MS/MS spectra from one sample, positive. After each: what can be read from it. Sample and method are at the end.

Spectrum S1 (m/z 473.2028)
[207.139, 100] (C13H19O2+); [123.117, 79] (C9H15+); [225.150, 38] (C13H21O3+); [85.029, 29] (C4H5O2+); [260.112, 23]; [208.142, 16]; [149.096, 16] (C10H13O+); [124.121, 11]; [127.039, 10] (C6H7O3+); [189.128, 9] (C13H17O+)
Annotation: The ion is C22H33O11+. Eluted at 3.6 min.

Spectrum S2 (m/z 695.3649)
[695.365, 100] (C37H51N4O9+ precursor); [222.114, 34] (C12H16NO3+); [293.187, 16] (C16H25N2O3+); [223.116, 6]; [531.320, 3]; [457.231, 3] (C20H33N4O8+); [294.191, 3]; [532.322, 2]; [474.261, 2] (C25H36N3O6+); [458.239, 1]
Annotation: Likely formula C37H50N4O9 ([M+H]+, ion C37H51N4O9+). Likely class: Phenols. Eluted at 3.7 min.
Chance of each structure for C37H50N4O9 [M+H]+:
0.19 NCCCN(CCCCN(CCCNC(=O)CCc1ccc(O)c(O)c1)C(=O)CCc1ccc(O)c(O)c1)C(=O)CCc1ccc(O)c(O)c1
0.19 O=C(CCc1ccc(O)c(O)c1)NCCCNCCCCN(CCCNC(=O)CCc1ccc(O)c(O)c1)C(=O)CCc1ccc(O)c(O)c1 (in silico)
0.62 none of these

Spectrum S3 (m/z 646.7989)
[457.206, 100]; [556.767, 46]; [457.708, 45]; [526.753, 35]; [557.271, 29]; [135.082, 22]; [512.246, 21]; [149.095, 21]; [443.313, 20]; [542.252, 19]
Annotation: Not annotated. Eluted at 3.9 min.

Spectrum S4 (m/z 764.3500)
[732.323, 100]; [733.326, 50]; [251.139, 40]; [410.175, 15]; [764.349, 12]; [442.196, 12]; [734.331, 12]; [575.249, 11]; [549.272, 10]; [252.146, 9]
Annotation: Not annotated. Eluted at 4.0 min.

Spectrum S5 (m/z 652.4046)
[592.385, 100] (C33H54NO8+ loss of C2H4O2); [652.406, 86] (C35H58NO10+ precursor); [593.388, 40]; [430.332, 39] (C27H44NO3+); [412.322, 30] (C27H42NO2+); [273.222, 20] (C19H29O+); [472.344, 18] (C29H46NO4+); [383.294, 16] (C26H39O2+); [431.335, 12]; [413.325, 11]
Annotation: Likely formula C35H57NO10 ([M+H]+, ion C35H58NO10+). Likely class: Steroids and steroid derivatives. Eluted at 4.0 min.
Chance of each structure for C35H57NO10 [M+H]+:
0.15 CC(=O)OC1CC(CO)CNC12OC1CC3C4CCC5CC(OC6OC(CO)C(O)C(O)C6O)CCC5(C)C4CCC3(C)C1C2C (in silico)
0.85 none of these

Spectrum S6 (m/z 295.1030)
[115.040, 100] (C5H7O3+); [97.029, 68] (C5H5O2+); [85.030, 66] (C4H5O2+); [133.050, 58] (C5H9O4+); [73.030, 22]; [145.051, 21] (C6H9O4+); [127.039, 14] (C6H7O3+); [69.035, 11] (C4H5O+); [103.043, 8]; [87.046, 7]
Annotation: The ion is C11H19O9+. Eluted at 4.0 min.

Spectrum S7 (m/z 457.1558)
[145.050, 100] (C6H9O4+); [115.040, 55] (C5H7O3+); [97.029, 50] (C5H5O2+); [85.029, 48] (C4H5O2+); [127.041, 45] (C6H7O3+); [133.051, 34] (C5H9O4+); [163.060, 20] (C6H11O5+); [414.337, 15]; [415.341, 15]; [73.029, 14] (C3H5O2+)
Annotation: The ion is C17H29O14+. Likely class: Organooxygen compounds. Eluted at 4.0 min.

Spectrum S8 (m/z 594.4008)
[576.391, 100] (C33H54NO7+ loss of H2O); [577.393, 41]; [255.211, 35] (C19H27+); [435.275, 22] (C25H39O6+); [594.400, 19] (C33H56NO8+ precursor); [256.215, 10]; [578.393, 8]; [436.279, 7]; [161.134, 6] (C12H17+); [273.222, 6] (C19H29O+)
Annotation: Likely formula C33H55NO8 ([M+H]+, ion C33H56NO8+). Likely class: Steroids and steroid derivatives. Eluted at 4.1 min.
Chance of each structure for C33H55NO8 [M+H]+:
0.18 CC1CNC2(OC3CC4C5CCC6CC(OC7OC(CO)C(O)C(O)C7O)CCC6(C)C5CCC4(C)C3C2C)C(O)C1 (in silico)
0.82 none of these

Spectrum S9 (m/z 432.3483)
[414.338, 100] (C27H44NO2+ loss of H2O); [273.223, 58] (C19H29O+); [415.341, 36]; [161.133, 30] (C12H17+); [255.213, 16] (C19H27+); [432.348, 14] (C27H46NO3+ precursor); [274.227, 10]; [385.311, 7] (C26H41O2+ loss of CH5NO); [149.098, 5] (C10H13O+); [162.136, 5]
Annotation: The ion is C27H46NO3+. Likely class: Steroids and steroid derivatives. Eluted at 4.1 min.

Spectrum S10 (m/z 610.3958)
[592.385, 100] (C33H54NO8+ loss of H2O); [593.388, 39]; [610.395, 32] (C33H56NO9+ precursor); [255.211, 24] (C19H27+); [435.276, 14] (C25H39O6+); [594.392, 8]; [256.215, 6]; [161.133, 5] (C12H17+); [576.390, 5]; [545.347, 5] (C32H49O7+ loss of CH7NO2)
Annotation: Likely formula C33H55NO9 ([M+H]+, ion C33H56NO9+). Likely class: Steroids and steroid derivatives. Eluted at 4.1 min.
Chance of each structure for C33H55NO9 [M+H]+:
0.18 CC1C2C(CC3C4CCC5CC(OC6OC(CO)C(O)C(O)C6O)CCC5(C)C4CCC32C)OC12NCC(CO)CC2O (in silico)
0.82 none of these

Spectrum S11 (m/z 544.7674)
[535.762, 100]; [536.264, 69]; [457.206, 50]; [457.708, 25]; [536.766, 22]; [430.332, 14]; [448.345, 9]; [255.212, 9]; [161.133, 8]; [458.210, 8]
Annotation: Not annotated. Eluted at 4.1 min.

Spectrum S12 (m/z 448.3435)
[430.332, 100] (C27H44NO3+ loss of H2O); [273.223, 45] (C19H29O+); [431.336, 33]; [448.343, 22] (C27H46NO4+ precursor); [161.132, 20] (C12H17+); [255.212, 19] (C19H27+); [383.296, 10] (C26H39O2+ loss of CH7NO2); [274.227, 8]; [156.104, 5] (C8H14NO2+); [432.336, 5]
Annotation: The ion is C27H46NO4+. Likely class: Steroids and steroid derivatives. Eluted at 4.1 min.

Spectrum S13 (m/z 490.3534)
[430.333, 100] (C27H44NO3+ loss of C2H4O2); [490.355, 52] (C29H48NO5+ precursor); [273.223, 49] (C19H29O+); [412.322, 35] (C27H42NO2+ loss of C2H6O3); [431.336, 33]; [383.296, 27] (C26H39O2+); [255.212, 18] (C19H27+); [472.343, 16] (C29H46NO4+ loss of H2O); [161.133, 14] (C12H17+); [274.227, 12]
Annotation: Likely formula C29H47NO5 ([M+H]+, ion C29H48NO5+). Likely class: Steroids and steroid derivatives. Eluted at 4.2 min.
Chance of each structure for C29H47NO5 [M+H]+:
0.15 CC(=O)OC1CC(CO)CNC12OC1CC3C4CCC5CC(O)CCC5(C)C4CCC3(C)C1C2C (in silico)
0.03 CC(=O)OC1CCC2(C)C(CCC3C2CCC2(C)C3CC3OC4(NCC(CO)CC4O)C(C)C32)C1 (in silico)
0.82 none of these

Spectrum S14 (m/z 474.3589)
[414.338, 100] (C27H44NO2+ loss of C2H4O2); [273.223, 73] (C19H29O+); [415.342, 27]; [474.359, 23] (C29H48NO4+ precursor); [385.313, 22] (C26H41O2+ loss of C3H7NO2); [149.097, 18] (C10H13O+); [274.224, 18]; [133.101, 17] (C10H13+); [161.133, 16] (C12H17+); [255.211, 16] (C19H27+)
Annotation: The ion is C29H48NO4+. Likely class: Steroids and steroid derivatives. Eluted at 4.3 min.

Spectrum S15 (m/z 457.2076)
[137.097, 100] (C9H13O+); [133.102, 99] (C10H13+); [191.144, 48] (C13H19O+); [135.082, 28] (C9H11O+); [149.132, 21]; [134.104, 17]; [138.100, 12]; [121.103, 11] (C9H13+); [107.086, 11] (C8H11+); [173.134, 10] (C13H17+)
Annotation: The ion is C22H33O10+. Likely class: Fatty Acyls. Eluted at 4.3 min.

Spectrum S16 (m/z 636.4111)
[576.390, 100] (C33H54NO7+ loss of C2H4O2); [636.411, 52] (C35H58NO9+ precursor); [577.394, 41]; [255.211, 36] (C19H27+); [435.275, 30] (C25H39O6+); [547.366, 18] (C32H51O7+ loss of C3H7NO2); [149.097, 14] (C10H13O+); [618.400, 11] (C35H56NO8+ loss of H2O); [436.277, 8]; [578.398, 7]
Annotation: Likely formula C35H57NO9 ([M+H]+, ion C35H58NO9+). Likely class: Steroids and steroid derivatives. Eluted at 4.5 min.
Chance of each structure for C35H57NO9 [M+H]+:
0.19 CC(=O)OC1CC(C)CNC12OC1CC3C4CCC5CC(OC6OC(CO)C(O)C(O)C6O)CCC5(C)C4CCC3(C)C1C2C (in silico)
0.81 none of these

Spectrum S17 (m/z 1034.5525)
[1034.553, 100] (C50H84NO21+ precursor); [416.353, 5] (C27H46NO2+); [578.406, 2] (C33H56NO7+); [398.342, 2]; [417.354, 2]; [255.213, 2] (C19H27+); [145.051, 2] (C6H9O4+); [273.223, 1] (C19H29O+); [163.061, 1] (C6H11O5+); [133.050, 1] (C5H9O4+)
Annotation: C50H83NO21, [M+H]+: Tomatine or an isomer (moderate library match). OCC1OC(OC2CCC3(C)C(CCC4C3CCC3(C)C4CC4OC5(CCC(C)CN5)C(C)C43)C2)C(O)C(O)C1OC1OC(CO)C(O)C(OC2OCC(O)C(O)C2O)C1OC1OC(CO)C(O)C(O)C1O. Compound class: Lipids and lipid-like molecules > Steroids and steroid derivatives. Eluted at 4.5 min.

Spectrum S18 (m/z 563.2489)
[563.247, 100] (C27H40NaO11+ precursor); [519.256, 59] (C26H40NaO9+ loss of CO2); [477.248, 17] (C24H38NaO8+ loss of C3H2O3); [520.261, 15]; [315.192, 11]; [501.247, 4] (C26H38NaO8+ loss of CH2O3); [521.262, 4]; [459.241, 4]; [545.237, 4] (C27H38NaO10+ loss of H2O); [273.079, 3] (C15H13O5+)
Annotation: Likely formula C27H40O11 ([M+Na]+, ion C27H40NaO11+). Eluted at 4.8 min.

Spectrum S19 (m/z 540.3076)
[146.983, 100] (C2H5NaO4P+); [335.258, 57]; [481.234, 56] (C23H39NaO7P+ loss of C3H9N); [540.307, 30] (C26H48NNaO7P+ precursor); [482.240, 26]; [336.261, 8]; [483.238, 8]; [109.104, 6]; [358.246, 5]
Annotation: Likely formula C26H48NO7P ([M+Na]+, ion C26H48NNaO7P+). Likely class: Glycerophospholipids. Eluted at 6.4 min.

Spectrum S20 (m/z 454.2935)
[313.275, 100] (C19H37O3+); [314.278, 20]; [282.282, 15] (C18H36NO+); [155.011, 5] (C3H8O5P+); [98.987, 4]; [239.238, 4]; [393.239, 4]
Annotation: lysophosphatidylethanolamine; LPE 16:0; C21H44NO7P; [M+H]+. The spectrum gives chain length, not branching or attachment site. Eluted at 6.9 min.

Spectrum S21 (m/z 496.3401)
[184.074, 100] (C5H15NO4P+); [104.108, 19] (C5H14NO+); [496.340, 16] (C24H51NO7P+ precursor); [125.001, 9] (C2H6O4P+); [185.077, 7]; [478.329, 5] (C24H49NO6P+ loss of H2O); [86.097, 5] (C5H12N+); [313.274, 5] (C19H37O3+)
Annotation: [M+H]+ of LPC 16:0, C24H50NO7P (rule-based lipid annotation). The spectrum gives chain length, not branching or attachment site. Eluted at 7.0 min.

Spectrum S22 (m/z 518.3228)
[459.249, 100] (C21H41NaO7P+ loss of C3H9N); [313.276, 27] (C19H37O3+); [460.253, 25]; [104.108, 23] (C5H14NO+); [146.982, 18] (C2H5NaO4P+); [518.322, 12] (C24H50NNaO7P+ precursor); [184.073, 7]; [314.279, 4]; [461.264, 3]
Annotation: [M+Na]+ of LPC 16:0, C24H50NO7P. Eluted at 7.0 min.

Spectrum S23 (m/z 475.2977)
[251.048, 100] (C12H12O4P+); [307.111, 93] (C16H20O4P+); [363.173, 80] (C20H28O4P+); [308.115, 15]; [252.050, 14]; [364.178, 14]; [419.231, 5]; [147.118, 4] (C11H15+)
Annotation: Likely formula C28H43O4P ([M+H]+, ion C28H44O4P+). Likely class: Organic phosphoric acids and derivatives. Eluted at 8.1 min.
Chance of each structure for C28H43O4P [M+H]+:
0.30 bis(2,4-ditert-butylphenyl) hydrogen phosphate, CC(C)(C)c1ccc(OP(=O)(O)Oc2ccc(C(C)(C)C)cc2C(C)(C)C)c(C(C)(C)C)c1
0.07 bis(2,6-ditert-butylphenyl) hydrogen phosphate, CC(C)(C)c1cccc(C(C)(C)C)c1OP(=O)(O)Oc1c(C(C)(C)C)cccc1C(C)(C)C
0.04 CC(C)(C)CC(C)(C)c1ccc(OP(=O)(O)Oc2ccc(C(C)(C)CC(C)(C)C)cc2)cc1
0.03 bis(3,5-ditert-butylphenyl) hydrogen phosphate, CC(C)(C)c1cc(OP(=O)(O)Oc2cc(C(C)(C)C)cc(C(C)(C)C)c2)cc(C(C)(C)C)c1
0.56 none of these

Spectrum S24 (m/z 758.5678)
[184.074, 100] (C5H15NO4P+); [613.446, 41] (C34H64NO6P+•); [277.181, 38] (C17H25O3+); [614.448, 15]; [758.575, 12] (C42H81NO8P+ precursor); [249.176, 9]; [185.078, 8]; [137.057, 7]; [631.455, 7]; [615.450, 6]
Annotation: phosphatidylcholine; PC 34:2; C42H80NO8P; [M+H]+. Eluted at 9.2 min.

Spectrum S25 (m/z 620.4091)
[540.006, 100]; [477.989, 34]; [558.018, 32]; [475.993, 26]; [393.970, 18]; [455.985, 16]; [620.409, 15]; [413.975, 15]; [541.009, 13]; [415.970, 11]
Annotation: Unassigned. Eluted at 9.5 min.

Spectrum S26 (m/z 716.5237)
[262.254, 100] (C18H32N+); [575.504, 39] (C37H67O4+); [516.478, 23] (C34H62NO2+); [576.508, 18]; [534.489, 18] (C34H64NO3+); [263.258, 18]; [280.265, 12] (C18H34NO+); [250.253, 11] (C17H32N+); [517.480, 8]; [696.543, 7]
Annotation: Fragments are those of a phosphatidylethanolamine. Mass fits PE 34:2, C39H74NO8P, as [M+H]+. Sum composition; the individual chains are not resolved. Eluted at 9.9 min.

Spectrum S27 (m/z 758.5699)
[184.074, 100] (C5H15NO4P+); [185.078, 6]; [756.500, 6]; [758.565, 5] (C42H81NO8P+ precursor); [439.227, 4]; [125.001, 4]
Annotation: phosphatidylcholine; PC 34:2; C42H80NO8P; [M+H]+. Eluted at 9.9 min.

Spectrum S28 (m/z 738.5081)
[597.487, 100]; [598.488, 60] (C38H64NO4+); [738.506, 15] (C41H73NO8P+ precursor); [599.507, 11] (C39H67O4+); [164.009, 11]; [120.967, 11]; [695.460, 9]; [306.283, 9] (C20H36NO+); [576.509, 8]; [81.070, 7] (C6H9+)
Annotation: [M+H]+ of PE 36:5, C41H72NO8P (rule-based lipid annotation). Only the total of carbons and double bonds is known. Eluted at 10.3 min.

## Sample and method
Source given for the study: food metagenome
Instrument: maXis
Study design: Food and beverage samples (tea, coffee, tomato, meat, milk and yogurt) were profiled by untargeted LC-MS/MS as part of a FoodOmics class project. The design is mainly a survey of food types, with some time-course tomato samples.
This injection: material: tomato; extract: ethanol; method: C18 reversed-phase UHPLC, maXis Impact, positive mode
Dataset: Sytem wide MS class 2018 FoodOmics - Full
